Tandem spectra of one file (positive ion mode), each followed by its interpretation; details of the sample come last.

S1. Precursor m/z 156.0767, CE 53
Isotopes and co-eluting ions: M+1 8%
56.0497: 4 <C3H6N+>,
81.0448: 3 <C4H5N2+>,
82.0526: 6,
83.0604: 17 <C4H7N2+>,
93.0449: 10 <C5H5N2+>,
95.0605: 7 <C5H7N2+>,
110.0714: 100 <C5H8N3+ histidine immonium>,
111.0748: 6,
156.0767: 20 <C6H10N3O2+ precursor>
Result: Neutral formula C6H9N3O2 ([M+H]+); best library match histidine, SMILES NC(Cc1c[nH]cn1)C(=O)O. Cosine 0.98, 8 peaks. RT 14.9 min.

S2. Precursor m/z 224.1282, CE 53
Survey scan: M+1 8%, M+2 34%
53.0389: 7 <C4H5+>,
56.0496: 3 <C3H6N+>,
58.0653: 11 <C3H8N+>,
60.0810: 9 <C3H10N+>,
62.9291: 2,
64.9273: 2,
65.0386: 4 <C5H5+>,
69.0336: 1 <C4H5O+>,
74.0238: 1,
77.0385: 4 <C6H5+>,
79.0543: 13 <C6H7+>,
81.0337: 2 <C5H5O+>,
88.0393: 3 <C3H6NO2+>,
91.0544: 34 <C7H7+>,
92.0579: 5,
93.0700: 31 <C7H9+>,
94.0736: 2,
95.0493: 20 <C6H7O+>,
98.0964: 2 <C6H12N+>,
103.0543: 4 <C8H7+>,
105.0341: 1,
105.0448: 5,
118.0652: 3 <C8H8N+>,
119.0490: 3 <C8H7O+>,
121.0650: 18 <C8H9O+>,
125.0472: 2,
144.9816: 1,
149.0234: 9,
165.0545: 34 <C9H9O3+>,
166.0581: 3,
179.0815: 4,
182.9484: 2,
184.0733: 4,
199.9976: 1,
206.0807: 2,
224.1281: 100 <C12H18NO3+ precursor>
Result: Composition C12H18NO3+; not identified further. (p = 1.00). RT 14.6 min.
Candidates for C12H18NO3 [M]+, with the chance of each: tyrosine betaine, C[N+](C)(C)C(Cc1ccc(O)cc1)C(=O)O: 0.10 | C[N+](C)(C)CC(OC(=O)O)c1ccccc1 (in silico): 0.05 | other: 0.85

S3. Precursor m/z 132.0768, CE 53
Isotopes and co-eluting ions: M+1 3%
68.0496: 14,
84.0444: 5,
85.0478: 13,
86.0601: 31,
86.0965: 11,
90.0551: 100 <C3H8NO2+>,
91.0583: 3,
132.0770: 72 <C4H10N3O2+ precursor>
Result: Neutral formula C4H9N3O2 ([M+H]+); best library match Creatine, SMILES CN(CC(=O)O)C(=N)N. Stereochemistry is not determined. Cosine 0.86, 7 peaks. RT 14.8 min.

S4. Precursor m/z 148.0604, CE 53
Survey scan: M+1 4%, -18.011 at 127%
56.0497: 4 <C3H6N+>,
84.0444: 100 <C4H6NO+>,
85.0477: 6,
101.0710: 5,
102.0551: 7 <C4H8NO2+>,
130.0499: 63 <C5H8NO3+>,
131.0533: 5
Result: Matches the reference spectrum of glutamic acid. Formula C5H9NO4, ion [M+H]+, structure NC(CCC(=O)O)C(=O)O. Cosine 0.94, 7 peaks. RT 14.8 min.

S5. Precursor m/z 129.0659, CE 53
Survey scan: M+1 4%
56.0497: 7 <C3H6N+>,
83.0604: 100 <C4H7N2+>,
84.0639: 4,
129.0659: 34 <C5H9N2O2+ precursor>
Result: Composition C5H9N2O2+; not identified further. (p = 1.00). RT 14.6 min.
Candidates, with the chance of each: Glutamine, NC(=O)CCC(N)C(=O)O as [M+H-H2O]+: 0.30 | 2-Amino-4-cyanobutanoic acid, N#CCCC(N)C(=O)O as [M+H]+: 0.17 | 5-amino-3,4-dihydro-2H-pyrrole-2-carboxylic acid, NC1=NC(C(=O)O)CC1 as [M+H]+: 0.06 | other: 0.47

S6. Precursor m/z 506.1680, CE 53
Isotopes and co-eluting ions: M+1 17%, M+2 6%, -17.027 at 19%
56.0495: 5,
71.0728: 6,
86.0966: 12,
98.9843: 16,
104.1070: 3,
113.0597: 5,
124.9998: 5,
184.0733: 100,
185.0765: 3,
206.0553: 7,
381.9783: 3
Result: Not annotated. RT 14.9 min.

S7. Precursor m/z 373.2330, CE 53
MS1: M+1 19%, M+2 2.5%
55.0544: 6 <C4H7+>,
70.0652: 5 <C4H8N+>,
71.0730: 4,
82.0650: 3,
83.0491: 6 <C5H7O+>,
83.0857: 7 <C6H11+>,
86.0965: 10 <C5H12N+>,
90.0551: 3,
98.9842: 6,
100.0759: 7 <C5H10NO+>,
100.1122: 37 <C6H14N+>,
111.0442: 17 <C6H7O2+>,
112.0757: 3,
124.9997: 4,
128.0707: 20 <C6H10NO2+>,
140.0708: 8 <C7H10NO2+>,
182.1539: 46 <C11H20NO+>,
183.1574: 4,
184.0734: 38 <C9H12O4+•>,
209.1651: 4 <C12H21N2O+>,
210.1488: 100 <C12H20NO2+>,
211.1523: 13,
227.1754: 9 <C12H23N2O2+>,
228.1591: 32 <C12H22NO3+>,
229.1622: 4,
245.1854: 7 <C12H25N2O3+>,
268.9763: 3,
337.2118: 51 <C18H29N2O4+>,
338.2152: 10,
355.2224: 64 <C18H31N2O5+>,
356.2258: 14,
373.2327: 28 <C18H33N2O6+ precursor>
Result: Ion C18H33N2O6+; neutral C18H32N2O6, RDBE 4; structure open. RT 14.7 min.

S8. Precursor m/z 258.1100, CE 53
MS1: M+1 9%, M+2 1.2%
58.0653: 4 <C3H8N+>,
60.0809: 8 <C3H10N+>,
62.9292: 4,
71.0730: 9,
86.0965: 15 <C5H12N+>,
98.9843: 16 <H4O4P+>,
104.1071: 100 <C5H14NO+>,
105.1104: 5,
124.9998: 14 <C2H6O4P+>,
171.9929: 3,
184.0733: 9 <C5H15NO4P+>,
212.0951: 27,
217.9982: 5,
258.1098: 34 <C8H21NO6P+ precursor>
Result: C8H20NO6P, [M+H]+: Glycero-3-phosphocholine or an isomer (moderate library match). C[N+](C)(C)CCOP(=O)([O-])OCC(O)CO. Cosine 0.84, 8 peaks. RT 14.8 min.

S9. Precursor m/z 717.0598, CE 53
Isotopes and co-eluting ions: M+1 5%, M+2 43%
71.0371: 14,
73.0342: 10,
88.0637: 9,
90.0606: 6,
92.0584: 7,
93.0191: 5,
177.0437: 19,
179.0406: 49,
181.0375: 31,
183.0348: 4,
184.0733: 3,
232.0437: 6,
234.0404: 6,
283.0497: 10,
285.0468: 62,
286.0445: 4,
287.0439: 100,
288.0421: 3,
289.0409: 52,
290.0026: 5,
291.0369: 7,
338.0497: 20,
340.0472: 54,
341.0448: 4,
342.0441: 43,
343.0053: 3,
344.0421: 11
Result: No confident match or formula. RT 14.9 min.

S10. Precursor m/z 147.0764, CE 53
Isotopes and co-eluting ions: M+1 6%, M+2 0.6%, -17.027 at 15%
56.0497: 4 <C3H6N+>,
84.0445: 100 <C4H6NO+>,
85.0477: 5,
101.0711: 5 <C4H9N2O+>,
102.0551: 7 <C4H8NO2+>,
130.0499: 62 <C5H8NO3+>,
131.0535: 4,
147.0765: 5 <C5H11N2O3+ precursor>
Result: Level 2: Glutamine | C5H10N2O3 | [M+H]+ | C(N)(CCC(=N)O)C(=O)O. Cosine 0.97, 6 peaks. RT 14.8 min.

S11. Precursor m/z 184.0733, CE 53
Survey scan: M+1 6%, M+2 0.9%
56.0497: 2,
58.0653: 3 <C3H8N+>,
60.0810: 12 <C3H10N+>,
71.0730: 15,
86.0965: 55 <C5H12N+>,
87.0998: 4,
98.9843: 34 <H4O4P+>,
104.1072: 2,
124.9999: 37 <C2H6O4P+>,
184.0733: 100 <C5H15NO4P+ precursor>
Result: Composition C5H15NO4P+; not identified further. (p = 1.00). RT 14.6 min.

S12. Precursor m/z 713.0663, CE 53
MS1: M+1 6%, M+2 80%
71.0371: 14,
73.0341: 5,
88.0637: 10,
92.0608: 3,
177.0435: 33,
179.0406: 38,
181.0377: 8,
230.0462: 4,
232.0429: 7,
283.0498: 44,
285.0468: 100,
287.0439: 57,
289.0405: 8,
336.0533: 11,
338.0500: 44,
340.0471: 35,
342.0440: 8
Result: Not annotated. RT 14.9 min.

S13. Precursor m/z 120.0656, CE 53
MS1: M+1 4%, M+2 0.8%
56.0497: 41 <C3H6N+>,
74.0601: 100 <C3H8NO+>,
75.0635: 4,
84.0445: 3,
102.0551: 27 <C4H8NO2+>,
120.0656: 8 <C4H10NO3+ precursor>
Result: Likely formula C4H9NO3 ([M+H]+, ion C4H10NO3+). (p = 1.00). RT 14.8 min.
Candidates for C4H9NO3 [M+H]+, with the chance of each: threonine, CC(O)C(N)C(=O)O: 0.12 | other: 0.88

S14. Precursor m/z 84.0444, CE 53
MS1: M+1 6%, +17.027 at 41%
53.0025: 2 <C3HO+>,
56.0497: 29 <C3H6N+>,
57.0531: 1,
84.0445: 100 <C4H6NO+ precursor>
Result: Composition C4H6NO+; not identified further. May be an in-source fragment. (p = 1.00). RT 14.9 min.

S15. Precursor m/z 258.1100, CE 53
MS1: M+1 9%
60.0810: 8 <C3H10N+>,
71.0730: 9,
86.0965: 16 <C5H12N+>,
98.9843: 15 <H4O4P+>,
104.1071: 100 <C5H14NO+>,
105.1104: 6,
124.9999: 14 <C2H6O4P+>,
184.0734: 9 <C5H15NO4P+>,
212.0951: 14,
217.9984: 3,
258.1099: 35 <C8H21NO6P+ precursor>
Result: Level 2: Glycero-3-phosphocholine | C8H20NO6P | [M+H]+ | C[N+](C)(C)CCOP(=O)([O-])OCC(O)CO Regioisomers cannot be ruled out by MS2. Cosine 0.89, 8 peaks. RT 14.6 min.

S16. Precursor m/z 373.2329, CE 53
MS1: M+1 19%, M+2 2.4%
55.0544: 17 <C4H7+>,
62.9293: 4,
70.0651: 6 <C4H8N+>,
83.0492: 8 <C5H7O+>,
83.0856: 11 <C6H11+>,
86.0964: 3,
100.0758: 9 <C5H10NO+>,
100.1122: 40 <C6H14N+>,
101.1158: 3,
111.0441: 19 <C6H7O2+>,
112.0757: 3,
128.0706: 21 <C6H10NO2+>,
140.0706: 10 <C7H10NO2+>,
182.1540: 51 <C11H20NO+>,
183.1575: 7,
184.0733: 15 <C9H12O4+•>,
209.1646: 4 <C12H21N2O+>,
210.1488: 100 <C12H20NO2+>,
211.1522: 16,
217.9988: 5,
219.9974: 4,
227.1754: 12 <C12H23N2O2+>,
228.1591: 32 <C12H22NO3+>,
229.1632: 6,
245.1860: 6 <C12H25N2O3+>,
259.0246: 6,
261.0212: 4,
337.2119: 50 <C18H29N2O4+>,
338.2147: 15,
355.2224: 65 <C18H31N2O5+>,
356.2257: 19,
373.2328: 31 <C18H33N2O6+ precursor>
Result: Composition C18H33N2O6+; not identified further. (p = 0.98). RT 14.9 min.

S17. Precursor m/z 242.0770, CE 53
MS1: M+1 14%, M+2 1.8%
56.0496: 5 <C3H6N+>,
81.0447: 4 <C4H5N2+>,
82.0526: 5,
83.0604: 26 <C4H7N2+>,
93.0448: 16 <C5H5N2+>,
95.0605: 7 <C5H7N2+>,
110.0714: 100 <C5H8N3+>,
111.0747: 6,
136.0503: 3,
152.0819: 29 <C7H10N3O+>,
156.0768: 33 <C6H10N3O2+>,
178.0609: 4 <C8H8N3O2+>,
180.0768: 6 <C8H10N3O2+>,
182.0562: 3,
184.0731: 6,
198.0874: 12 <C8H12N3O3+>,
224.0663: 11 <C9H10N3O4+>,
242.0769: 17 <C9H12N3O5+ precursor>
Result: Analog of N-Acetylhistidine (CC(=O)NC(Cc1cnc[nH]1)C(=O)O); mass difference +43.9898, +CO2. So [M+H]+ of C9H11N3O5. Reads as a carboxyl group added. The link is tentative. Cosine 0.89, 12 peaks. RT 14.7 min.

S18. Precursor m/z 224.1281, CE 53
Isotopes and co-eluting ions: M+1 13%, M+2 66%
53.0388: 6 <C4H5+>,
58.0653: 12 <C3H8N+>,
60.0809: 8 <C3H10N+>,
65.0386: 4 <C5H5+>,
68.0493: 1,
77.0386: 2 <C6H5+>,
79.0543: 12 <C6H7+>,
81.0336: 1,
83.0603: 1,
84.0443: 2 <C4H6NO+>,
91.0543: 33 <C7H7+>,
93.0700: 32 <C7H9+>,
94.0732: 3,
95.0493: 18 <C6H7O+>,
98.9842: 2,
103.0542: 4 <C8H7+>,
105.0339: 2 <C7H5O+>,
105.0447: 4,
107.9006: 1,
110.0715: 2,
118.0650: 2 <C8H8N+>,
119.0490: 4 <C8H7O+>,
121.0649: 18 <C8H9O+>,
122.0680: 1,
125.0000: 2,
149.0233: 11,
165.0545: 38 <C9H9O3+>,
166.0579: 3,
184.0734: 6,
206.0820: 2,
224.1280: 100 <C12H18NO3+ precursor>
Result: Composition C12H18NO3+; not identified further. (p = 1.00). RT 14.8 min.
Candidates for C12H18NO3 [M]+, with the chance of each: tyrosine betaine, C[N+](C)(C)C(Cc1ccc(O)cc1)C(=O)O: 0.10 | C[N+](C)(C)CC(OC(=O)O)c1ccccc1 (in silico): 0.05 | other: 0.85

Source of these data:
MS platform: Thermo Q Exactive Orbitrap
This injection: method: MS/MS positive mode; run type: pooled QC; material: Cultured cells; chromatography: HILIC; SeQuant ZIC-pHILIC (150 x 4.2 mm, 5 um)
Title: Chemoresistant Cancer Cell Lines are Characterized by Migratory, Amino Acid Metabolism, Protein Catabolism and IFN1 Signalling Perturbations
